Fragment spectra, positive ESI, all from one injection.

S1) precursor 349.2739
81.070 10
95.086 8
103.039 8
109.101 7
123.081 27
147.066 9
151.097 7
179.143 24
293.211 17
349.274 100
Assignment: The ion is C22H37O3+. tR 5.8 min.
Assigned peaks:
- 81.070 C6H9+
- 95.086 C7H11+
- 103.039 C4H7O3+
- 109.101 C8H13+
- 123.081 C8H11O+
- 179.143 C12H19O+
- 293.211 C18H29O3+ loss of C4H8
- 349.274 C22H37O3+ (precursor)

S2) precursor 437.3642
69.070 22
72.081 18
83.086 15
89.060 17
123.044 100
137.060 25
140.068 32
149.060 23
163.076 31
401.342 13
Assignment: Ion C27H49O4+, likely [M+H]+ of C27H48O4; structure open. Likely class: Fatty Acyls. tR 5.9 min.
Assigned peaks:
- 69.070 C5H9+
- 83.086 C6H11+
- 123.044 C7H7O2+
- 137.060 C8H9O2+
- 149.060 C9H9O2+
- 163.076 C10H11O2+
- 401.342 C27H45O2+ loss of 2 H2O
Possible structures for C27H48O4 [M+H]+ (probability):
- CCCCCCC(O)C(O)CCCCCCCCCCCCCc1cc(O)cc(O)c1 (in silico), p=5%
- OCCCCCCCCCCCCCCCCCCCC(O)Cc1cc(O)cc(O)c1 (in silico), p=5%
- CCCCCCCCC(O)C(O)CCCCCCCCCCCc1cc(O)cc(O)c1 (in silico), p=4%
- not listed, p=86%

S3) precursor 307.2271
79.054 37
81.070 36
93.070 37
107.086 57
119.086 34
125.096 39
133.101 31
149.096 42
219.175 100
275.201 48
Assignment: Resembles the [M+H]+ spectrum of FA 18:4;O (m/z 293.2111); the precursor differs by +CH2. So [M+H]+ of C19H30O3. Suggests one more CH2 (methylated form or homolog). The scaffold is a hypothesis. tR 5.9 min.
Assigned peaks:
- 79.054 C6H7+
- 81.070 C6H9+
- 93.070 C7H9+
- 107.086 C8H11+
- 119.086 C9H11+
- 125.096 C8H13O+
- 133.101 C10H13+
- 149.096 C10H13O+
- 275.201 C18H27O2+ loss of CH4O

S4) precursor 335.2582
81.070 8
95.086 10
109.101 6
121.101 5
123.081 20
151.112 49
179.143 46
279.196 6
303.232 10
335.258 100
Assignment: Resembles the [M+H-H2O]+ spectrum of FA 18:3;O (m/z 277.2162); the precursor differs by +C3H6O. That gives C21H35O3+. Treat the relationship as a lead only. tR 6.1 min.
Assigned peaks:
- 81.070 C6H9+
- 95.086 C7H11+
- 109.101 C8H13+
- 123.081 C8H11O+
- 151.112 C10H15O+
- 179.143 C12H19O+
- 335.258 C21H35O3+ (precursor)

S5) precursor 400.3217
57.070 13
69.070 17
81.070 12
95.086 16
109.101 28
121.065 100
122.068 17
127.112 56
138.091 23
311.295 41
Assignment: The ion is C26H42NO2+. tR 6.3 min.
Assigned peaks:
- 57.070 C4H9+
- 69.070 C5H9+
- 81.070 C6H9+
- 95.086 C7H11+
- 109.101 C8H13+
- 121.065 C8H9O+
- 127.112 C8H15O+
- 138.091 C8H12NO+
- 311.295 C20H39O2+ loss of C6H3N

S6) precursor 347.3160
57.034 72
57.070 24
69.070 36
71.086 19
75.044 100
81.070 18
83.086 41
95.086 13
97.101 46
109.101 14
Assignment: Ion C20H43O4+, likely [M+H]+ of C20H42O4; structure open. tR 6.4 min.
Assigned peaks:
- 57.034 C3H5O+
- 57.070 C4H9+
- 69.070 C5H9+
- 71.086 C5H11+
- 75.044 C3H7O2+
- 81.070 C6H9+
- 83.086 C6H11+
- 95.086 C7H11+
- 97.101 C7H13+
- 109.101 C8H13+
Possible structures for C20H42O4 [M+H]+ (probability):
- 3-(2-hydroxyheptadecoxy)propane-1,2-diol, CCCCCCCCCCCCCCCC(O)COCC(O)CO, p=5%
- 1-O-(2R-methoxy-hexadecyl)-glycerol, CCCCCCCCCCCCCCC(COCC(O)CO)OC, p=5%
- not listed, p=90%

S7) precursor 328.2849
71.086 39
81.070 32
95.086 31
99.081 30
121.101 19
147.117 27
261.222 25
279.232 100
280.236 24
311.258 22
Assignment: The ion is C19H38NO3+. tR 6.4 min.
Assigned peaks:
- 71.086 C5H11+
- 81.070 C6H9+
- 95.086 C7H11+
- 99.081 C6H11O+
- 147.117 C11H15+
- 261.222 C18H29O+ loss of CH9NO2
- 279.232 C18H31O2+ loss of CH7NO
- 311.258 C19H35O3+ loss of NH3

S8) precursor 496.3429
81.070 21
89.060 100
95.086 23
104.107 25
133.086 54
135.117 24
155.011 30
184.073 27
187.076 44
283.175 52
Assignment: The ion is C31H46NO4+. Likely class: Prenol lipids. tR 6.5 min.
Assigned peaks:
- 81.070 C6H9+
- 95.086 C7H11+
- 135.117 C10H15+
- 184.073 C9H12O4+•
- 187.076 C12H11O2+

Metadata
Source: Mus musculus
Acquired on: Q Exactive
Material: feces
Method: C18 positive mode DDA Q Exactive
Title: Maternal Infant Mouse Antibiotics
